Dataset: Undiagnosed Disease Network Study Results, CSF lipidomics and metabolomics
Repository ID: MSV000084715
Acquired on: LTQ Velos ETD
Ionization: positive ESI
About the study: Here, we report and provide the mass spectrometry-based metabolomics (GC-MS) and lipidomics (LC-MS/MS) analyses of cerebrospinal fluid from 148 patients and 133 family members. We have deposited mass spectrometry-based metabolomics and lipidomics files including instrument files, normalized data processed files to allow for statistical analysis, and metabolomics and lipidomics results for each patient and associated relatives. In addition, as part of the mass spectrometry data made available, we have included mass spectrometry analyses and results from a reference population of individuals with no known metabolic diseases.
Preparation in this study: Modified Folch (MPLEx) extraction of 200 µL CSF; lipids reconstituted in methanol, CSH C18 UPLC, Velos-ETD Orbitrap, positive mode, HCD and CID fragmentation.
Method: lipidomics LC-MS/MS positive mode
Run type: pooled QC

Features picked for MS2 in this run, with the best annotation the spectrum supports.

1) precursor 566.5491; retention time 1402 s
Big peaks: m/z 282.2794 [C18H36NO+], 300.2899 [C18H38NO2+], 310.3106 [C20H40NO+]
Mid-size peaks: m/z 328.3213 [C20H42NO2+]
Small peaks: m/z 283.2637 [C18H35O2+], 311.2924, 311.3132
Interpretation: Likely formula C36H71NO3 ([M+H]+, ion C36H72NO3+). Likely class: Fatty Acyls. (p = 0.99).
Possible structures for C36H71NO3 [M+H]+ (probability): N-hexadecanoyl-N-(2-hydroxyethyl)octadecanamide, CCCCCCCCCCCCCCCCCC(=O)N(CCO)C(=O)CCCCCCCCCCCCCCC: 6%; CCCCCCCCCCCCCCCCCC(=O)NCCOC(=O)CCCCCCCCCCCCCCC (in silico): 3%; CCCCCCCCCCCCCCCCCC(=O)OCCNC(=O)CCCCCCCCCCCCCCC (in silico): 3%; something else: 88%

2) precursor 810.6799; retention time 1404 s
Big peaks: m/z 262.2528 [C18H32N+], 263.2562, 264.2698, 627.5922 [C39H79O5+ loss of C9H13NO3]
Mid-size peaks: m/z 184.0734, 250.2530 [C17H32N+], 251.2543, 252.2704, 280.2607, 332.7914, 630.6080 [C46H78+•], 632.6255 [C46H80+•], 751.5846
Small peaks: m/z 231.7471, 235.0597 [C12H11O5+], 271.7467, 282.2804, 574.5848, 638.9831, 711.4650, 768.3099, 771.4307
Interpretation: HexCer 42:2;O2, C48H91NO8, [M+H]+; hexosylceramide by its class-specific fragments. Only the total of carbons and double bonds is known.

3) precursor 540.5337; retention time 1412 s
Big peaks: m/z 540.5351 [C34H70NO3+ (precursor)]
Mid-size peaks: m/z 256.2635 [C16H34NO+], 284.2948 [C18H38NO+], 311.2943 [C20H39O2+]
Small peaks: m/z 274.2740 [C16H36NO2+], 283.2632 [C18H35O2+]
Interpretation: The ion is C34H70NO3+. (p = 0.99)

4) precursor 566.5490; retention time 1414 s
Big peaks: m/z 282.2789 [C18H36NO+], 310.3099 [C20H40NO+]
Mid-size peaks: m/z 300.2889 [C18H38NO2+], 328.3196
Small peaks: m/z 95.0851, 97.1008, 109.1010, 123.1168, 281.2951, 283.2813, 299.3053, 309.3260, 311.3153, 327.3366, 328.3541
Interpretation: Likely formula C36H71NO3 ([M+H]+, ion C36H72NO3+). Likely class: Fatty Acyls. (p = 0.98).
Possible structures for C36H71NO3 [M+H]+ (probability): N-hexadecanoyl-N-(2-hydroxyethyl)octadecanamide, CCCCCCCCCCCCCCCCCC(=O)N(CCO)C(=O)CCCCCCCCCCCCCCC: 6%; CCCCCCCCCCCCCCCCCC(=O)NCCOC(=O)CCCCCCCCCCCCCCC (in silico): 3%; CCCCCCCCCCCCCCCCCC(=O)OCCNC(=O)CCCCCCCCCCCCCCC (in silico): 3%; something else: 88%

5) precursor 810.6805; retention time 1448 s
Big peaks: m/z 264.2684 [C18H34N+]
Mid-size peaks: m/z 252.2687 [C17H34N+], 282.2792 [C18H36NO+], 630.6188 [C42H80NO2+ loss of C6H12O6]
Small peaks: m/z 95.0852, 121.1011, 135.1169, 247.2418, 266.2843, 366.3730, 384.3839, 618.6187, 632.6345 [C42H82NO2+ loss of C6H10O6], 648.6287
Interpretation: Lipid: HexCer 18:1;O2/24:1 (C48H91NO8, [M+H]+).

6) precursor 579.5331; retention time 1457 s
Big peaks: m/z 579.5344 [C37H71O4+ (precursor)]
Mid-size peaks: m/z 95.0853 [C7H11+], 97.1009 [C7H13+], 109.1011 [C8H13+], 123.1168 [C9H15+], 239.2371 [C16H31O+]
Small peaks: m/z 99.0800, 111.1168 [C8H15+], 125.1326 [C9H17+], 137.1326 [C10H17+], 139.1480, 151.1481 [C11H19+], 165.1635 [C12H21+], 179.1800, 221.2263 [C16H29+], 249.2573 [C18H33+], 267.2682 [C18H35O+]
Interpretation: The ion is C37H71O4+. Likely class: Glycerolipids. (p = 1.00)

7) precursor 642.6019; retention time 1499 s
Big peaks: m/z 90.1259, 95.0852 [C7H11+], 97.1008 [C7H13+], 109.1010 [C8H13+], 111.1166 [C8H15+], 123.1166 [C9H15+], 267.2677 [C18H35O+]
Mid-size peaks: m/z 102.0938, 113.9605, 128.8552, 249.2582 [C18H33+], 320.2747, 348.7992, 428.8406, 438.8136, 557.0134
Interpretation: The ion is C39H80NO5+. Likely class: Glycerolipids. (p = 1.00)

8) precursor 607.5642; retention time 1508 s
Big peaks: m/z 607.5659 [C39H75O4+ (precursor)]
Mid-size peaks: m/z 95.0853 [C7H11+], 97.1010 [C7H13+], 109.1011 [C8H13+], 111.1168 [C8H15+], 123.1169 [C9H15+], 267.2682 [C18H35O+]
Small peaks: m/z 99.1165, 125.1324 [C9H17+], 137.1326 [C10H17+], 151.1483 [C11H19+], 165.1639 [C12H21+], 179.1800, 193.1953, 249.2580 [C18H33+], 341.3048, 495.2649
Interpretation: The ion is C39H75O4+. Likely class: Glycerolipids. (p = 1.00)

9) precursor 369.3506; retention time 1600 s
Big peaks: m/z 369.3516 [C27H45+ (precursor)]
Mid-size peaks: m/z 135.1169 [C10H15+], 147.1169 [C11H15+], 161.1324 [C12H17+]
Small peaks: m/z 95.0852 [C7H11+], 109.1011 [C8H13+], 121.1010 [C9H13+], 123.1168 [C9H15+], 149.1324 [C11H17+], 163.1480 [C12H19+], 175.1481 [C13H19+ loss of C14H26], 189.1638 [C14H21+ loss of C13H24], 203.1795 [C15H23+ loss of C12H22], 215.1795 [C16H23+ loss of C11H22], 229.1951 [C17H25+ loss of C10H20], 233.2265 [C17H29+ loss of C10H16], 243.2107 [C18H27+ loss of C9H18], 247.2423 [C18H31+ loss of C9H14], 257.2263 [C19H29+ loss of C8H16], 259.2422 [C19H31+ loss of C8H14], 273.2576 [C20H33+ loss of C7H12], 287.2732 [C21H35+ loss of C6H10]
Interpretation: The ion is C27H45+. Likely class: Steroids and steroid derivatives. (p = 1.00)

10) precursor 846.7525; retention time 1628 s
Big peaks: m/z 547.4717 [C35H63O4+], 549.4871 [C35H65O4+], 573.4871 [C37H65O4+], 575.5030 [C37H67O4+], 601.5188 [C39H69O4+]
Mid-size peaks: m/z 95.0852 [C7H11+], 109.1010 [C8H13+], 121.1010 [C9H13+], 123.1168 [C9H15+], 135.1169 [C10H15+], 237.2213 [C16H29O+], 263.2368 [C18H31O+], 265.2523 [C18H33O+]
Small peaks: m/z 97.1009 [C7H13+], 111.1167 [C8H15+], 137.1325 [C10H17+], 149.1324 [C11H17+], 163.1480 [C12H19+], 211.2055 [C14H27O+], 219.2106 [C16H27+], 239.2369 [C16H31O+], 245.2265 [C18H29+]
Interpretation: [M+NH4]+ of TG 50:3, C53H96O6 (rule-based lipid annotation).

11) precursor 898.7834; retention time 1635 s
Big peaks: m/z 599.5036 [C39H67O4+], 601.5190 [C39H69O4+]
Mid-size peaks: m/z 95.0853 [C7H11+], 109.1011 [C8H13+], 121.1011 [C9H13+], 123.1168 [C9H15+], 135.1169 [C10H15+], 263.2370 [C18H31O+], 265.2525 [C18H33O+], 603.5341 [C39H71O4+]
Small peaks: m/z 93.0696 [C7H9+], 97.1009 [C7H13+], 107.0854 [C8H11+], 133.1011 [C10H13+], 137.1325 [C10H17+], 149.1325 [C11H17+], 161.1325 [C12H17+], 163.1482 [C12H19+], 175.1481 [C13H19+], 245.2267 [C18H29+], 247.2421 [C18H31+], 339.2892 [C21H39O3+]
Interpretation: triacylglycerol; TG 54:5; C57H100O6; [M+NH4]+.

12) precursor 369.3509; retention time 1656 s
Big peaks: m/z 369.3518 [C27H45+ (precursor)]
Mid-size peaks: m/z 109.1011 [C8H13+], 135.1169 [C10H15+], 147.1169 [C11H15+], 149.1325 [C11H17+], 161.1325 [C12H17+], 175.1481 [C13H19+ loss of C14H26], 243.2107 [C18H27+ loss of C9H18]
Small peaks: m/z 95.0853 [C7H11+], 121.1012 [C9H13+], 123.1169 [C9H15+], 163.1481 [C12H19+], 189.1638 [C14H21+ loss of C13H24], 201.1641 [C15H21+ loss of C12H24], 203.1796 [C15H23+ loss of C12H22], 215.1796 [C16H23+ loss of C11H22], 229.1953 [C17H25+ loss of C10H20], 233.2264 [C17H29+ loss of C10H16], 257.2265 [C19H29+ loss of C8H16], 259.2423 [C19H31+ loss of C8H14], 273.2576 [C20H33+ loss of C7H12], 287.2735 [C21H35+ loss of C6H10]
Interpretation: The ion is C27H45+. Likely class: Steroids and steroid derivatives. (p = 1.00)

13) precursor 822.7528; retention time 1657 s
Big peaks: m/z 523.4717 [C33H63O4+], 549.4871 [C35H65O4+], 577.5182 [C37H69O4+]
Mid-size peaks: m/z 95.0852 [C7H11+], 109.1010 [C8H13+], 123.1167 [C9H15+], 211.2057 [C14H27O+], 239.2366 [C16H31O+], 265.2522 [C18H33O+], 551.5028 [C35H67O4+]
Small peaks: m/z 97.1009 [C7H13+], 111.1167 [C8H15+], 121.1010 [C9H13+], 135.1168 [C10H15+], 137.1324 [C10H17+], 149.1323, 151.1486, 237.2211, 247.2423, 313.2741 [C19H37O3+], 521.4561 [C33H61O4+], 605.5493
Interpretation: triacylglycerol; TG 48:1; C51H96O6; [M+NH4]+.

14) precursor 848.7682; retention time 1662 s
Big peaks: m/z 551.5033 [C35H67O4+], 575.5031 [C37H67O4+]
Mid-size peaks: m/z 95.0852 [C7H11+], 109.1010 [C8H13+], 123.1168 [C9H15+], 239.2368 [C16H31O+], 549.4874 [C35H65O4+], 577.5179 [C37H69O4+]
Small peaks: m/z 97.1009 [C7H13+], 111.1166, 121.1009 [C9H13+], 135.1169 [C10H15+], 137.1325 [C10H17+], 149.1324, 163.1482, 237.2215, 245.2262, 263.2372 [C18H31O+], 265.2521 [C18H33O+], 313.2738 [C19H37O3+], 547.4719, 603.5339 [C39H71O4+]
Interpretation: triacylglycerol; TG 50:2; C53H98O6; [M+NH4]+. Only the total of carbons and double bonds is known.

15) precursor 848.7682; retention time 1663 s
Big peaks: m/z 551.4949, 575.4933
Mid-size peaks: m/z 549.4847, 577.4843
Small peaks: m/z 263.1982, 313.2552, 547.4468, 603.5353 [C39H71O4+], 813.7036, 831.1047, 831.7625
Interpretation: triacylglycerol; TG 50:2; C53H98O6; [M+NH4]+.

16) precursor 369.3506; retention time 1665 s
Big peaks: m/z 369.3517 [C27H45+ (precursor)]
Mid-size peaks: m/z 109.1011 [C8H13+], 135.1169 [C10H15+], 147.1169 [C11H15+], 149.1324 [C11H17+], 161.1324 [C12H17+], 175.1481 [C13H19+ loss of C14H26], 243.2106 [C18H27+ loss of C9H18], 259.2421 [C19H31+ loss of C8H14]
Small peaks: m/z 95.0853 [C7H11+], 121.1011 [C9H13+], 123.1168 [C9H15+], 133.1012 [C10H13+], 163.1481 [C12H19+], 189.1638 [C14H21+ loss of C13H24], 203.1795 [C15H23+ loss of C12H22], 215.1795 [C16H23+ loss of C11H22], 229.1949 [C17H25+ loss of C10H20], 233.2264 [C17H29+ loss of C10H16], 257.2263 [C19H29+ loss of C8H16], 273.2576 [C20H33+ loss of C7H12], 287.2732 [C21H35+ loss of C6H10]
Interpretation: The ion is C27H45+. Likely class: Steroids and steroid derivatives. (p = 1.00)

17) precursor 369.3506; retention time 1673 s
Big peaks: m/z 369.3515 [C27H45+ (precursor)]
Mid-size peaks: m/z 135.1168 [C10H15+], 147.1168 [C11H15+], 161.1323 [C12H17+]
Small peaks: m/z 95.0852 [C7H11+], 109.1010 [C8H13+], 121.1010 [C9H13+], 123.1168 [C9H15+], 149.1324 [C11H17+], 163.1480 [C12H19+], 175.1480 [C13H19+ loss of C14H26], 189.1637 [C14H21+ loss of C13H24], 203.1794 [C15H23+ loss of C12H22], 215.1794 [C16H23+ loss of C11H22], 219.2107 [C16H27+ loss of C11H18], 229.1949 [C17H25+ loss of C10H20], 233.2263 [C17H29+ loss of C10H16], 243.2105 [C18H27+ loss of C9H18], 257.2261 [C19H29+ loss of C8H16], 259.2419 [C19H31+ loss of C8H14], 273.2576 [C20H33+ loss of C7H12], 287.2731 [C21H35+ loss of C6H10]
Interpretation: The ion is C27H45+. Likely class: Steroids and steroid derivatives. (p = 1.00)

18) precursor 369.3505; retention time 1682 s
Big peaks: m/z 369.3514 [C27H45+ (precursor)]
Mid-size peaks: m/z 135.1168 [C10H15+], 147.1168 [C11H15+], 161.1324 [C12H17+]
Small peaks: m/z 95.0852 [C7H11+], 109.1010 [C8H13+], 121.1010 [C9H13+], 123.1167 [C9H15+], 149.1324 [C11H17+], 163.1480 [C12H19+], 175.1479 [C13H19+ loss of C14H26], 189.1638 [C14H21+ loss of C13H24], 203.1794 [C15H23+ loss of C12H22], 215.1794 [C16H23+ loss of C11H22], 229.1947 [C17H25+ loss of C10H20], 233.2263 [C17H29+ loss of C10H16], 243.2105 [C18H27+ loss of C9H18], 247.2421 [C18H31+ loss of C9H14], 257.2263 [C19H29+ loss of C8H16], 259.2419 [C19H31+ loss of C8H14], 273.2578 [C20H33+ loss of C7H12], 287.2731 [C21H35+ loss of C6H10]
Interpretation: The ion is C27H45+. Likely class: Steroids and steroid derivatives. (p = 1.00)

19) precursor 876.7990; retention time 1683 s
Big peaks: m/z 577.5184 [C37H69O4+], 603.5341 [C39H71O4+]
Mid-size peaks: m/z 95.0852 [C7H11+], 109.1010 [C8H13+], 265.2523 [C18H33O+]
Small peaks: m/z 93.0695, 97.1008 [C7H13+], 107.0854, 111.1166, 121.1010 [C9H13+], 123.1167 [C9H15+], 135.1168 [C10H15+], 137.1323, 149.1323, 151.1480, 165.1636, 239.2368 [C16H31O+], 247.2420 [C18H31+], 313.2741, 339.2892, 578.5231, 604.5377
Interpretation: [M+NH4]+ of TG 52:2, C55H102O6 (rule-based lipid annotation).

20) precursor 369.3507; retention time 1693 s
Big peaks: m/z 369.3515 [C27H45+ (precursor)]
Mid-size peaks: m/z 135.1169 [C10H15+], 147.1168 [C11H15+], 161.1324 [C12H17+]
Small peaks: m/z 95.0852 [C7H11+], 109.1010 [C8H13+], 121.1011 [C9H13+], 123.1168 [C9H15+], 149.1324 [C11H17+], 163.1480 [C12H19+], 175.1480 [C13H19+ loss of C14H26], 189.1638 [C14H21+ loss of C13H24], 203.1795 [C15H23+ loss of C12H22], 215.1794 [C16H23+ loss of C11H22], 229.1950 [C17H25+ loss of C10H20], 233.2264 [C17H29+ loss of C10H16], 243.2105 [C18H27+ loss of C9H18], 247.2417 [C18H31+ loss of C9H14], 257.2262 [C19H29+ loss of C8H16], 259.2421 [C19H31+ loss of C8H14], 273.2572 [C20H33+ loss of C7H12], 287.2732 [C21H35+ loss of C6H10]
Interpretation: The ion is C27H45+. Likely class: Steroids and steroid derivatives. (p = 1.00)
